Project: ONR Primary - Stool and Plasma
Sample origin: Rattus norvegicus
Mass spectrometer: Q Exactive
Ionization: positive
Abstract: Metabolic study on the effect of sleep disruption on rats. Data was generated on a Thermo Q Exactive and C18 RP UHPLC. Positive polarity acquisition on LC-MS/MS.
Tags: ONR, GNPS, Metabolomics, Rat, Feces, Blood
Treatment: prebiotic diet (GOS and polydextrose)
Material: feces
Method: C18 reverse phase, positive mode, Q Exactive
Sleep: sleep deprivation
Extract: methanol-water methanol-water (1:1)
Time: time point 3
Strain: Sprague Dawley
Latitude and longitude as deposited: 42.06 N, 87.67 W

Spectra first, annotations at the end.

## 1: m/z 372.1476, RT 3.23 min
126.0219=14 [C2H8NO3S+]
151.0753=100 [C9H11O2+]
152.0788=5
203.1066=3
222.0793=5 [C8H16NO4S+]
229.1218=6 [C15H17O2+]
234.0797=6 [C9H16NO4S+]
247.1324=14 [C15H19O3+]
372.1468=6 [precursor]
## 2: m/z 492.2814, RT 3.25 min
70.0658=10 [C4H8N+]
72.0814=100 [C4H10N+]
86.0969=24 [C5H12N+]
120.0809=76 [C8H10N+]
132.1017=7 [C6H14NO2+]
136.0758=7 [C8H10NO+]
169.0973=15 [C8H13N2O2+]
186.1238=6 [C8H16N3O2+]
197.0926=12 [C9H13N2O3+]
214.1184=55 [C9H16N3O3+]
234.1231=11 [C12H16N3O2+]
262.1179=6 [C13H16N3O3+]
279.1700=49 [C15H23N2O3+]
361.1875=11 [C18H25N4O4+]
## 3: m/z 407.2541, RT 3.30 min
84.0813=23 [C5H10N+]
128.0706=36 [C6H10NO2+]
129.1024=31 [C6H13N2O+]
130.0862=11 [C6H12NO2+]
147.1126=11 [C6H15N2O2+]
149.0959=31 [C10H13O+]
165.0909=100 [C10H13O2+]
243.1379=17 [C16H19O2+]
243.1690=17
245.1534=22 [C16H21O2+]
255.1699=10 [C13H23N2O3+]
261.1479=29 [C16H21O3+]
389.2433=52 [C22H33N2O4+ loss of H2O]
407.2531=58 [precursor]
## 4: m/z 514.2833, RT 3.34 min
81.0706=9 [C6H9+]
86.0968=11 [C5H12N+]
126.0221=100 [C2H8NO3S+]
136.0758=13 [C8H10NO+]
185.1309=10
208.0634=41 [C7H14NO4S+]
211.1480=15 [C16H19+]
293.2245=10
317.2271=12 [C24H29+]
335.2361=41 [C24H31O+]
353.2471=20 [C24H33O2+]
460.2552=9
478.2645=20 [C26H40NO5S+ loss of 2 H2O]
496.2733=10 [C26H42NO6S+ loss of H2O]
## 5: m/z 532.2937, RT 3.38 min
72.0814=11 [C4H10N+]
86.0968=9 [C5H12N+]
95.0858=12 [C7H11+]
126.0220=100 [C2H8NO3S+]
208.0636=34 [C7H14NO4S+]
211.1471=21
293.2267=8
317.2264=11 [C24H29+]
335.2369=55 [C24H31O+]
353.2458=27
460.2508=18 [C26H38NO4S+ loss of H8O4]
478.2622=25 [C26H40NO5S+ loss of 3 H2O]
496.2689=19
514.2835=9 [C26H44NO7S+ loss of H2O]
## 6: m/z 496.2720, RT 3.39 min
95.0859=11 [C7H11+]
126.0219=100 [C2H8NO3S+]
157.1012=11 [C12H13+]
159.1163=15 [C12H15+]
196.0273=11 [C5H10NO5S+]
197.1326=10 [C15H17+]
208.0633=32 [C7H14NO4S+]
211.1486=10 [C16H19+]
293.2251=14
307.2415=11 [C23H31+]
317.2263=11 [C24H29+]
335.2361=44 [C24H31O+]
353.2468=30 [C24H33O2+]
478.2601=24
## 7: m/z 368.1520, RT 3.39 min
99.0444=16 [C5H7O2+]
119.0854=3
149.0593=2
187.1116=9 [C13H15O+]
201.1273=7 [C14H17O+]
211.1112=2
229.1220=27 [C15H17O2+]
247.1326=100 [C15H19O3+]
248.1359=11
322.2119=3
368.1526=9 [precursor]
## 8: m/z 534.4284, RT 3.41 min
72.0815=40 [C4H10N+]
86.0971=8 [C5H12N+]
95.0866=7 [C7H11+]
112.0758=25 [C6H10NO+]
128.0180=7
192.1978=8
222.8707=7
234.0134=6
446.3265=54 [C27H44NO4+ loss of C4H12N2]
463.3518=16 [C27H47N2O4+ loss of C4H9N]
486.3593=7
517.3992=21 [C31H53N2O4+ loss of NH3]
528.3264=6
534.4261=100 [precursor]
## 9: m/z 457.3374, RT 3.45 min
72.0814=33 [C4H10N+]
86.0970=100 [C5H12N+]
95.0861=6 [C7H11+]
109.1017=8 [C8H13+]
124.8661=6
128.8788=6
185.1649=40 [C10H21N2O+]
199.1804=16 [C11H23N2O+]
213.1599=37 [C11H21N2O2+]
227.1765=8 [C12H23N2O2+]
229.1011=6 [C18H13+]
245.1864=23 [C12H25N2O3+]
331.2520=6
## 10: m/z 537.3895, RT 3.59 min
81.0705=6 [C6H9+]
84.0814=100 [C5H10N+]
85.0850=8
129.1025=72 [C6H13N2O+]
130.0862=49 [C6H12NO2+]
147.1127=33 [C6H15N2O2+]
148.0036=31
149.8231=6
178.2057=8
337.2501=10 [C19H33N2O3+]
483.3570=13 [C30H47N2O3+ loss of 3 H2O]
501.3683=14 [C30H49N2O4+ loss of 2 H2O]
519.3809=17 [C30H51N2O5+ loss of H2O]
537.3898=60 [precursor]
## 11: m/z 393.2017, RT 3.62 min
81.0702=5 [C6H9+]
87.0558=3
109.0651=4 [C7H9O+]
133.0607=10 [C4H9N2O3+]
153.0911=3
165.0909=100 [C10H13O2+]
166.0946=5
212.0917=6 [C10H14NO4+]
217.1225=6 [C14H17O2+]
224.0909=7
229.1181=9 [C10H17N2O4+]
241.1185=5 [C11H17N2O4+]
243.1382=12 [C16H19O2+]
261.1486=34 [C16H21O3+]
## 12: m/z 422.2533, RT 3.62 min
60.0815=18 [C3H10N+]
85.0289=52 [C4H5O2+]
125.0596=6 [C7H9O2+]
144.1019=7 [C7H14NO2+]
147.0804=8 [C10H11O+]
149.0959=5 [C10H13O+]
163.0751=8 [C10H11O2+]
201.1272=10 [C14H17O+]
209.0808=13 [C11H13O4+]
215.1429=38 [C15H19O+]
225.1275=8 [C16H17O+]
243.1377=41 [C16H19O2+]
345.1692=25 [C20H25O5+ loss of C3H11NO]
422.2531=100 [precursor]
## 13: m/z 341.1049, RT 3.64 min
81.0704=19 [C6H9+]
109.0650=18 [C7H9O+]
165.0908=100 [C10H13O2+]
173.0958=12 [C12H13O+]
187.1111=14 [C13H15O+]
199.1114=26 [C14H15O+]
217.0708=11 [C9H13O6+]
217.1216=14 [C14H17O2+]
243.1376=58 [C16H19O2+ loss of H2O4S]
245.0474=82 [C10H13O5S+ loss of C6H8O]
285.0780=13
297.0792=15 [C14H17O5S+ loss of C2H4O]
323.0935=13
341.1045=17 [precursor]
## 14: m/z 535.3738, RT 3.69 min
84.0813=100 [C5H10N+]
95.0862=14 [C7H11+]
129.1022=18 [C6H13N2O+]
130.0866=10 [C6H12NO2+]
157.1011=10 [C12H13+]
197.1321=9 [C15H17+]
209.1326=8 [C16H17+]
307.2421=14
325.2525=8
335.2367=13
353.2460=9
499.3503=18
517.3632=14 [C30H49N2O5+ loss of H2O]
535.3739=93 [precursor]
## 15: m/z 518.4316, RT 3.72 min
72.0814=31 [C4H10N+]
86.9570=4
112.0760=14 [C6H10NO+]
309.2761=4
400.1354=5
430.3317=58 [C27H44NO3+ loss of C4H12N2]
431.3358=9
447.3572=9 [C27H47N2O3+ loss of C4H9N]
501.3380=4
501.3994=19
518.4315=100 [precursor]
## 16: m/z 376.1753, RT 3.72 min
135.0810=6 [C9H11O+]
147.0806=25 [C10H11O+]
163.0751=16 [C10H11O2+]
173.0968=7 [C12H13O+]
187.1117=10 [C13H15O+]
199.1119=5 [C14H15O+]
201.1275=7 [C14H17O+]
215.1430=72 [C15H19O+]
216.1452=5
225.1270=10 [C16H17O+]
243.1379=100 [C16H19O2+]
244.1416=5
245.0477=5
358.1650=5 [C20H24NO5+ loss of H2O]
## 17: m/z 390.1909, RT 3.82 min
86.0969=13 [C5H12N+]
104.0709=15 [C4H10NO2+]
135.0804=10 [C9H11O+]
147.0805=15 [C10H11O+]
157.1015=8 [C12H13+]
159.1171=8 [C12H15+]
163.0750=14 [C10H11O2+]
201.1276=10 [C14H17O+]
215.1427=59 [C15H19O+]
225.1272=10 [C16H17O+]
243.1378=100 [C16H19O2+]
244.1419=10
261.1488=11 [C16H21O3+]
353.2457=16
## 18: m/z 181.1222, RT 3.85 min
83.0495=7
93.0703=13 [C7H9+ loss of C4H8O2]
95.0862=12 [C7H11+ loss of C4H6O2]
107.0856=16 [C8H11+ loss of C3H6O2]
111.0444=26 [C6H7O2+ loss of C5H10]
111.0809=9
120.0807=7
125.0599=39 [C7H9O2+ loss of C4H8]
135.0807=9
135.1169=19 [C10H15+ loss of CH2O2]
145.1013=13 [C11H13+ loss of 2 H2O]
153.1273=6 [C10H17O+ loss of CO]
163.1115=20 [C11H15O+ loss of H2O]
181.1220=100 [precursor]
## 19: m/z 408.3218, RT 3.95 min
69.0705=2 [C5H9+]
81.0704=4 [C6H9+]
83.0609=3 [C4H7N2+]
93.0702=2 [C7H9+]
95.0608=24 [C5H7N2+]
112.0872=39 [C5H10N3+]
113.0712=9 [C5H9N2O+]
121.1012=3 [C9H13+]
139.1115=2 [C9H15O+]
165.0907=7 [C10H13O2+]
353.2478=4
371.2568=2
391.2964=6 [C23H39N2O3+ loss of NH3]
408.3218=100 [precursor]
## 20: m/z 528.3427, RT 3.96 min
81.0704=2
95.0608=2
107.0855=2
109.1010=2
110.0716=100 [C5H8N3+]
138.0663=4
145.1006=2
156.0769=29 [C6H10N3O2+]
157.1006=2
159.1164=3
309.2568=2
482.3398=4
510.3318=3
528.3441=46 [precursor]

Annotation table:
1 (372.1476): C17H26NO6S+; most likely C17H25NO6S as [M+H]+. No structure assigned. Likely class: Benzopyrans.
Structure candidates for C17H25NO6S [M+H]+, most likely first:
Cc1c(O)cc2c(c1C)OC(C)(CCC(=O)NCCS(=O)(=O)O)CC2 (in silico) (0.20)
something else (0.80)
2 (492.2814): C24H38N5O6+; most likely C24H37N5O6 as [M+H]+. No structure assigned. Likely class: Polypeptides.
3 (407.2541): C22H35N2O5+; most likely C22H34N2O5 as [M+H]+. No structure assigned.
Structure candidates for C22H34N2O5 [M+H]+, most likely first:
Cc1c(C)c2c(c(C)c1O)CCC(C)(CCC(=O)NC(CCCCN)C(=O)O)O2 (in silico) (0.08)
Cc1c(C)c2c(c(C)c1O)CCC(C)(CCC(=O)NCCCCC(N)C(=O)O)O2 (in silico) (0.07)
something else (0.85)
4 (514.2833): C26H44NO7S+; most likely C26H43NO7S as [M+H]+. No structure assigned. Likely class: Steroids and steroid derivatives.
Structure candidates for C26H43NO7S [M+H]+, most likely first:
CC(CCC(=O)NCCS(=O)(=O)O)C1CCC2C3C(=O)C(O)C4CC(O)CCC4(C)C3CCC12C (in silico) (0.11)
7-oxo-taurodeoxycholate, CC(CCC(=O)NCCS(=O)(=O)O)C1CCC2C3C(=O)CC4CC(O)CCC4(C)C3CC(O)C12C (0.06)
something else (0.83)
5 (532.2937): C26H46NO8S+; most likely C26H45NO8S as [M+H]+. No structure assigned. Likely class: Steroids and steroid derivatives.
Structure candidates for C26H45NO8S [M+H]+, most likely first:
CC(CCC(=O)NCCS(=O)(=O)O)C1C(O)CC2C3C(O)C(O)C4CC(O)CCC4(C)C3CCC21C (in silico) (0.09)
CC(CCC(=O)NCCS(=O)(=O)O)C1CCC2C3C(O)CC4C(O)C(O)CCC4(C)C3CC(O)C12C (0.07)
CC(CCC(=O)NCCS(=O)(=O)O)C1CCC2(O)C3C(O)CC4CC(O)CC(O)C4(C)C3CCC12C (0.07)
something else (0.77)
6 (496.2720): Composition C26H42NO6S+; not identified further. May be an in-source fragment of 5.
7 (368.1520): Composition C18H26NO5S+; not identified further.
8 (534.4284): C31H56N3O4+; most likely C31H55N3O4 as [M+H]+. No structure assigned. Likely class: Steroids and steroid derivatives.
Structure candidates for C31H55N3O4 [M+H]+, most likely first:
CC(CCC(=O)NCCCNCCCCN)C1CCC2C3C(=O)C(O)C4CC(O)CCC4(C)C3CCC12C (in silico) (0.13)
CC(CCC(=O)NCCCNCCCCN)C1CCC2C3C(O)CC4CC(O)CCC4(C)C3CC(=O)C12C (in silico) (0.04)
something else (0.83)
9 (457.3374): C23H45N4O5+; most likely C23H44N4O5 as [M+H]+. No structure assigned.
10 (537.3895): C30H53N2O6+; most likely C30H52N2O6 as [M+H]+. No structure assigned.
Structure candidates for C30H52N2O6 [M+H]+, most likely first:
Lys-bMCA, CC(CCC(=O)NC(CCCCN)C(=O)O)C1CCC2C3C(O)C(O)C4CC(O)CCC4(C)C3CCC12C (in silico) (0.07)
Lys-CA, CC(CCC(=O)NC(CCCCN)C(=O)O)C1CCC2C3C(O)CC4CC(O)CCC4(C)C3CC(O)C12C (0.05)
something else (0.88)
11 (393.2017): C20H29N2O6+; most likely C20H28N2O6 as [M+H]+. No structure assigned. Likely class: Carboxylic acids and derivatives.
Structure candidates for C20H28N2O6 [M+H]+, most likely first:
Cc1c(C)c2c(c(C)c1O)CCC(C)(CCC(=O)NC(CC(N)=O)C(=O)O)O2 (in silico) (0.18)
something else (0.82)
12 (422.2533): Composition C23H36NO6+; not identified further.
13 (341.1049): Composition C16H21O6S+; not identified further.
Structure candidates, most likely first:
Cc1c(C)c2c(c(C)c1OS(=O)(=O)O)CCC(C)(C=CC=O)O2 as [M+H]+ (in silico) (0.09)
Cc1c(C)c2c(c(C)c1OS(=O)(=O)O)CCC(C)(CCC(=O)O)O2 as [M+H-H2O]+ (0.08)
something else (0.83)
14 (535.3738): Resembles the [M+H]+ spectrum of Lys-bMCA (CC(CCC(=O)NC(CCCCN)C(=O)O)C1CCC2C3C(O)C(O)C4CC(O)CCC4(C)C3CCC12C, m/z 537.3898); the precursor differs by -H2. Likely C30H50N2O6, observed as [M+H]+. The link is tentative.
15 (518.4316): C31H56N3O3+; most likely C31H55N3O3 as [M+H]+. No structure assigned.
16 (376.1753): Composition C20H26NO6+; not identified further.
17 (390.1909): Composition C21H28NO6+; not identified further.
Structure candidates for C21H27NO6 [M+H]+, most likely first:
Epolactaene, CC=C(C=C(C)C=CCCC=C(C)C(=O)C12OC1C(C)(O)N=C2O)C(=O)OC (0.25)
something else (0.75)
18 (181.1222): Level 3: C11H16O2 | [M+H]+ | Dihydroactinidiolide or isomer | CC1(C)CCCC2(C)OC(=O)C=C12
19 (408.3218): C23H42N3O3+; most likely C23H41N3O3 as [M+H]+. No structure assigned. Likely class: Fatty Acyls.
Structure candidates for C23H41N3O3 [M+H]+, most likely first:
O=C(O)CCCCCCCCCCCCCCCCC(=O)NCCc1cnc[nH]1 (in silico) (0.11)
CCCCCCCCCCCCCCCCC(=O)NC(Cc1ncc[nH]1)C(=O)O (0.09)
2-(heptadecanoylamino)-3-(1H-imidazol-5-yl)propanoic acid, CCCCCCCCCCCCCCCCC(=O)NC(Cc1cnc[nH]1)C(=O)O (in silico) (0.03)
something else (0.77)
20 (528.3427): Composition C30H46N3O5+; not identified further. Likely class: Steroids and steroid derivatives.
